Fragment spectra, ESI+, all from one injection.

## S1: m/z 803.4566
103.039 = 79 = C4H7O3+ / 109.028 = 122 = C6H5O2+ / 109.101 = 52 = C8H13+ / 127.039 = 361 = C6H7O3+ / 133.101 = 51 = C10H13+ / 145.049 = 48 = C6H9O4+ / 159.116 = 51 = C12H15+ / 169.050 = 134 = C8H9O4+ / 187.060 = 104 = C8H11O5+ / 205.070 = 60 = C8H13O6+ / 229.070 = 149 = C10H13O6+ / 247.081 = 999 = C10H15O7+ / 248.084 = 125 / 289.092 = 58 = C12H17O8+ / 297.221 = 76 = C21H29O+ / 419.332 = 106 / 420.334 = 48 / 437.341 = 110 = C30H45O2+
Interpretation: Composition C44H67O13+; not identified further. Retention 11.4 min.

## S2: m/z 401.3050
95.085 = 118 = C7H11+ / 107.085 = 170 = C8H11+ / 109.101 = 166 = C8H13+ / 119.085 = 200 = C9H11+ / 121.101 = 235 = C9H13+ / 133.101 = 219 = C10H13+ / 135.116 = 135 = C10H15+ / 147.116 = 152 = C11H15+ / 159.116 = 127 = C12H15+ / 161.132 = 181 = C12H17+ / 173.132 = 191 = C13H17+ / 185.132 = 115 = C14H17+ / 325.253 = 145 = C23H33O+ / 343.263 = 429 / 365.283 = 195 = C26H37O+ / 383.294 = 999 = C26H39O2+ / 384.297 = 268 / 401.304 = 972 = C26H41O3+ (precursor)
Interpretation: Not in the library, but it fragments like 9-acetyl-17-hydroxy-10,14-dimethyl-20-oxahexacyclo[11.9.0.0<2,10>.0<4,9>.0<14, 19>.0<19,21>]docosane (CC(=O)C12CCCCC1CC1C3CC4OC45CC(O)CCC5(C)C3CCC12C) offset by +14.0157 = +CH2. (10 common, 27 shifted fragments) So [M+H]+ of C26H40O3. Reads as one more CH2 (methylated form or homolog). The link is tentative. Retention 11.4 min.

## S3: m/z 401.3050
107.086 = 234 = C8H11+ / 109.101 = 129 = C8H13+ / 119.085 = 322 = C9H11+ / 121.101 = 248 = C9H13+ / 133.101 = 232 = C10H13+ / 135.117 = 147 = C10H15+ / 147.117 = 193 = C11H15+ / 159.116 = 139 = C12H15+ / 161.132 = 306 = C12H17+ / 173.132 = 218 = C13H17+ / 175.148 = 152 = C13H19+ / 185.132 = 157 = C14H17+ / 365.284 = 228 = C26H37O+ / 381.279 = 209 / 383.295 = 999 = C26H39O2+ / 384.298 = 212 / 399.290 = 226 / 401.306 = 515 = C26H41O3+ (precursor)
Interpretation: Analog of 3-hydroxy-5-cholestenoic acid (CC(CCCC(C)C1CCC2C3CC=C4CC(O)CCC4(C)C3CCC12C)C(=O)O); mass difference -16.0313, -CH4. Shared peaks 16, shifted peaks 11. So [M+H]+ of C26H40O3. The link is tentative. Retention 11.3 min.

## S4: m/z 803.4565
103.039 = 67 = C4H7O3+ / 109.028 = 118 = C6H5O2+ / 109.102 = 53 = C8H13+ / 127.039 = 409 = C6H7O3+ / 145.049 = 64 = C6H9O4+ / 169.049 = 149 = C8H9O4+ / 187.060 = 100 = C8H11O5+ / 229.071 = 177 = C10H13O6+ / 229.195 = 97 = C17H25+ / 247.081 = 999 = C10H15O7+ / 248.084 = 108 / 289.092 = 91 = C12H17O8+ / 297.221 = 66 = C21H29O+ / 419.332 = 127 / 421.347 = 60 = C30H45O+ / 437.343 = 140 / 438.346 = 56 / 801.419 = 78
Interpretation: Composition C44H67O13+; not identified further. Retention 11.4 min.

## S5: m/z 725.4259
109.028 = 369 = C6H5O2+ / 109.101 = 188 = C8H13+ / 121.101 = 130 = C9H13+ / 127.039 = 511 = C6H7O3+ / 133.101 = 134 = C10H13+ / 135.117 = 180 = C10H15+ / 137.096 = 200 = C9H13O+ / 159.117 = 139 = C12H15+ / 169.050 = 251 = C8H9O4+ / 229.070 = 170 = C10H13O6+ / 229.195 = 124 = C17H25+ / 289.092 = 999 = C12H17O8+ / 290.095 = 157 / 297.222 = 160 = C21H29O+ / 419.331 = 412 = C30H43O+ / 420.335 = 130 / 437.342 = 123 / 725.426 = 325 = C42H61O10+ (precursor)
Interpretation: Composition C42H61O10+; not identified further. Retention 11.4 min.

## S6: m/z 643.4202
107.085 = 85 = C8H11+ / 109.101 = 128 = C8H13+ / 119.085 = 85 = C9H11+ / 121.101 = 175 = C9H13+ / 123.116 = 81 = C9H15+ / 127.039 = 78 = C6H7O3+ / 133.101 = 103 = C10H13+ / 135.116 = 90 = C10H15+ / 175.148 = 87 = C13H19+ / 187.060 = 88 = C8H11O5+ / 187.147 = 77 = C14H19+ / 189.163 = 132 = C14H21+ / 205.070 = 374 = C8H13O6+ / 215.179 = 153 = C16H23+ / 421.346 = 999 = C30H45O+ / 422.350 = 343 / 439.357 = 237 = C30H47O2+ / 440.360 = 84
Interpretation: Composition C38H59O8+; not identified further. Retention 11.4 min.

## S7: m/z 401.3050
95.086 = 141 = C7H11+ / 107.086 = 188 = C8H11+ / 109.101 = 205 = C8H13+ / 119.086 = 181 = C9H11+ / 121.101 = 270 = C9H13+ / 133.101 = 219 = C10H13+ / 135.117 = 209 = C10H15+ / 147.117 = 172 = C11H15+ / 159.117 = 159 = C12H15+ / 161.132 = 195 = C12H17+ / 173.133 = 170 = C13H17+ / 307.243 = 125 / 325.253 = 142 / 343.264 = 422 = C23H35O2+ / 365.285 = 167 = C26H37O+ / 383.295 = 995 = C26H39O2+ / 384.298 = 239 / 401.306 = 999 = C26H41O3+ (precursor)
Interpretation: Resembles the [M+H-H2O]+ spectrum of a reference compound (CC(CCC(=O)O)C1CCC2C3C(O)CC4CC(=O)CCC4(C)C3CCC12C, m/z 373.2737); the precursor differs by +C2H4. (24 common, 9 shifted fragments) That gives C26H41O3+. The scaffold is a hypothesis. Retention 11.5 min.

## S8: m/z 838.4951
109.029 = 117 = C6H5O2+ / 127.039 = 385 = C6H7O3+ / 137.096 = 145 = C9H13O+ / 169.049 = 151 = C8H9O4+ / 179.107 = 169 = C11H15O2+ / 187.060 = 154 = C8H11O5+ / 189.164 = 139 = C14H21+ / 229.071 = 250 = C10H13O6+ / 229.195 = 254 = C17H25+ / 247.081 = 999 = C10H15O7+ / 248.085 = 101 / 419.331 = 123 = C30H43O+ / 437.342 = 582 / 438.346 = 168 / 455.353 = 390 = C30H47O3+ / 456.357 = 122 / 723.410 = 117 = C42H59O10+ / 838.497 = 149 = C44H72NO14+ (precursor)
Interpretation: Ion C44H72NO14+, likely [M+NH4]+ of C44H68O14; structure open. Retention 11.3 min.

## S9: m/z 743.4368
109.028 = 471 = C6H5O2+ / 109.101 = 227 = C8H13+ / 127.039 = 821 = C6H7O3+ / 133.101 = 199 = C10H13+ / 135.117 = 144 = C10H15+ / 137.096 = 401 = C9H13O+ / 159.116 = 215 = C12H15+ / 169.049 = 340 = C8H9O4+ / 179.106 = 320 = C11H15O2+ / 189.163 = 281 = C14H21+ / 229.070 = 321 = C10H13O6+ / 229.195 = 490 = C17H25+ / 247.081 = 870 = C10H15O7+ / 289.092 = 999 = C12H17O8+ / 297.221 = 342 = C21H29O+ / 419.331 = 257 = C30H43O+ / 437.341 = 753 = C30H45O2+ / 438.345 = 242
Interpretation: Composition C42H63O11+; not identified further. Retention 11.4 min.

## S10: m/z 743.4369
103.039 = 78 = C4H7O3+ / 109.028 = 144 = C6H5O2+ / 109.101 = 176 = C8H13+ / 127.039 = 385 = C6H7O3+ / 137.096 = 94 = C9H13O+ / 159.116 = 188 = C12H15+ / 169.049 = 125 = C8H9O4+ / 187.060 = 124 = C8H11O5+ / 229.071 = 169 = C10H13O6+ / 247.081 = 999 = C10H15O7+ / 248.085 = 103 / 289.092 = 93 = C12H17O8+ / 297.221 = 376 = C21H29O+ / 298.225 = 89 / 419.331 = 190 = C30H43O+ / 437.341 = 105 = C30H45O2+ / 681.398 = 78 = C40H57O9+ / 741.420 = 81
Interpretation: Composition C42H63O11+; not identified further. Retention 11.3 min.

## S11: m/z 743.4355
109.028 = 145 = C6H5O2+ / 109.101 = 245 = C8H13+ / 121.101 = 112 = C9H13+ / 127.039 = 433 = C6H7O3+ / 137.096 = 112 = C9H13O+ / 159.117 = 253 = C12H15+ / 169.049 = 142 = C8H9O4+ / 187.060 = 154 = C8H11O5+ / 229.070 = 182 = C10H13O6+ / 247.081 = 999 = C10H15O7+ / 248.084 = 105 / 289.092 = 161 = C12H17O8+ / 297.221 = 433 = C21H29O+ / 298.225 = 112 / 419.331 = 307 = C30H43O+ / 437.342 = 177 = C30H45O2+ / 681.399 = 184 = C40H57O9+ / 741.418 = 190
Interpretation: Composition C42H63O11+; not identified further. Retention 11.3 min.

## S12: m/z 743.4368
103.039 = 87 = C4H7O3+ / 109.028 = 203 = C6H5O2+ / 109.101 = 195 = C8H13+ / 127.039 = 498 = C6H7O3+ / 137.096 = 159 = C9H13O+ / 159.116 = 192 = C12H15+ / 169.050 = 171 = C8H9O4+ / 179.107 = 93 = C11H15O2+ / 187.060 = 109 = C8H11O5+ / 189.163 = 87 = C14H21+ / 229.071 = 181 = C10H13O6+ / 229.195 = 138 = C17H25+ / 247.081 = 999 = C10H15O7+ / 248.085 = 102 / 289.092 = 294 = C12H17O8+ / 297.221 = 371 = C21H29O+ / 419.332 = 200 = C30H43O+ / 437.342 = 242
Interpretation: Composition C42H63O11+; not identified further. Retention 11.4 min.

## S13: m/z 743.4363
109.028 = 247 = C6H5O2+ / 109.101 = 310 = C8H13+ / 127.038 = 491 = C6H7O3+ / 133.100 = 173 = C10H13+ / 137.096 = 211 = C9H13O+ / 159.116 = 278 = C12H15+ / 169.048 = 177 = C8H9O4+ / 184.072 = 144 / 187.060 = 198 = C8H11O5+ / 229.070 = 208 = C10H13O6+ / 247.081 = 999 = C10H15O7+ / 289.091 = 337 = C12H17O8+ / 297.221 = 588 = C21H29O+ / 419.330 = 419 = C30H43O+ / 420.335 = 136 / 437.341 = 249 = C30H45O2+ / 681.398 = 318 = C40H57O9+ / 741.419 = 302
Interpretation: Composition C42H63O11+; not identified further. Retention 11.3 min.

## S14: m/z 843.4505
127.039 = 59 = C6H7O3+ / 137.096 = 32 / 229.070 = 39 / 229.195 = 53 = C17H25+ / 247.081 = 157 = C10H15O7+ / 248.084 = 50 / 372.214 = 32 / 437.342 = 80 / 438.346 = 108 / 455.353 = 35 / 456.355 = 55 / 721.395 = 35 / 723.409 = 999 / 724.412 = 444 / 725.415 = 103 / 783.428 = 71 = C42H64NaO12+ / 784.433 = 33 / 843.451 = 697 = C44H68NaO14+ (precursor)
Interpretation: Ion C44H68NaO14+, likely [M+Na]+ of C44H68O14; structure open. Class: Prenol lipids. Retention 11.3 min.

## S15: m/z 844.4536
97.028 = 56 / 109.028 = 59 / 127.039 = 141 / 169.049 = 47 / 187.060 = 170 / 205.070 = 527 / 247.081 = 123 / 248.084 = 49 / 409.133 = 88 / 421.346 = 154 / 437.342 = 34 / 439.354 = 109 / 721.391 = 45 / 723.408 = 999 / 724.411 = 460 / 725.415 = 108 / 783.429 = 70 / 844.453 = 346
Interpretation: Not annotated. Retention 11.4 min.

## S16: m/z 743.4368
103.039 = 76 = C4H7O3+ / 109.028 = 132 = C6H5O2+ / 109.101 = 172 = C8H13+ / 121.101 = 58 = C9H13+ / 127.039 = 400 = C6H7O3+ / 137.096 = 101 = C9H13O+ / 159.117 = 180 = C12H15+ / 169.049 = 139 = C8H9O4+ / 187.060 = 92 = C8H11O5+ / 229.070 = 161 = C10H13O6+ / 247.081 = 999 = C10H15O7+ / 248.085 = 99 / 289.092 = 84 = C12H17O8+ / 297.221 = 385 = C21H29O+ / 298.225 = 81 / 419.331 = 176 = C30H43O+ / 420.333 = 59 / 437.342 = 125 = C30H45O2+
Interpretation: Composition C42H63O11+; not identified further. Retention 11.4 min.

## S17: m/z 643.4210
95.086 = 96 = C7H11+ / 107.085 = 102 = C8H11+ / 109.101 = 138 = C8H13+ / 119.085 = 103 = C9H11+ / 121.101 = 201 = C9H13+ / 123.117 = 92 = C9H15+ / 133.101 = 122 = C10H13+ / 135.117 = 99 = C10H15+ / 159.117 = 89 = C12H15+ / 161.132 = 90 = C12H17+ / 175.148 = 103 = C13H19+ / 187.148 = 84 = C14H19+ / 189.164 = 133 = C14H21+ / 205.070 = 244 = C8H13O6+ / 215.179 = 175 = C16H23+ / 421.346 = 999 = C30H45O+ / 422.350 = 336 / 439.357 = 233 = C30H47O2+
Interpretation: Composition C38H59O8+; not identified further. Retention 11.5 min.

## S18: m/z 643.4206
95.085 = 75 = C7H11+ / 107.085 = 79 = C8H11+ / 109.101 = 121 = C8H13+ / 119.085 = 89 = C9H11+ / 121.101 = 173 = C9H13+ / 133.101 = 104 = C10H13+ / 135.116 = 94 = C10H15+ / 173.132 = 77 = C13H17+ / 175.147 = 87 = C13H19+ / 187.059 = 81 = C8H11O5+ / 187.148 = 76 = C14H19+ / 189.163 = 128 = C14H21+ / 205.070 = 364 = C8H13O6+ / 215.179 = 151 = C16H23+ / 421.346 = 999 = C30H45O+ / 422.349 = 323 / 439.357 = 237 = C30H47O2+ / 440.360 = 81
Interpretation: Composition C38H59O8+; not identified further. Retention 11.4 min.

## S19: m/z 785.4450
109.028 = 53 = C6H5O2+ / 109.101 = 52 = C8H13+ / 127.039 = 63 = C6H7O3+ / 159.117 = 42 = C12H15+ / 169.050 = 33 / 184.073 = 31 / 245.063 = 35 / 289.092 = 92 = C12H17O8+ / 297.221 = 61 = C21H29O+ / 419.332 = 43 / 421.347 = 36 / 422.351 = 50 / 665.404 = 999 / 666.408 = 409 / 667.411 = 88 / 725.426 = 78 / 726.428 = 34 / 785.446 = 553 = C42H66NaO12+ (precursor)
Interpretation: Ion C42H66NaO12+, likely [M+Na]+ of C42H66O12; structure open. Retention 11.5 min.

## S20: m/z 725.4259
109.028 = 370 = C6H5O2+ / 109.101 = 181 = C8H13+ / 121.101 = 136 = C9H13+ / 127.039 = 532 = C6H7O3+ / 133.101 = 147 = C10H13+ / 135.116 = 198 = C10H15+ / 137.096 = 231 = C9H13O+ / 159.117 = 133 = C12H15+ / 169.049 = 266 = C8H9O4+ / 189.163 = 154 = C14H21+ / 229.071 = 168 = C10H13O6+ / 289.092 = 999 = C12H17O8+ / 290.095 = 155 / 297.222 = 149 = C21H29O+ / 419.330 = 386 = C30H43O+ / 437.341 = 140 = C30H45O2+ / 665.402 = 131 = C40H57O8+ / 725.425 = 379 = C42H61O10+ (precursor)
Interpretation: Composition C42H61O10+; not identified further. Retention 11.5 min.

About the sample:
Sample origin: Melophlus (sponge)
Preparation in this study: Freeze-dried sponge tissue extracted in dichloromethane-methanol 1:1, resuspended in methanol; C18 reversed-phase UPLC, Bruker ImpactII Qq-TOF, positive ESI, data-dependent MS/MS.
Extract: dichloromethane-methanol (1:1)
Material: frozen sponge tissue
Setting: Guam
Method: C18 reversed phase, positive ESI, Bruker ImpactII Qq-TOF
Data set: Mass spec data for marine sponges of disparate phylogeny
Keywords: Marine sponge, Natural products
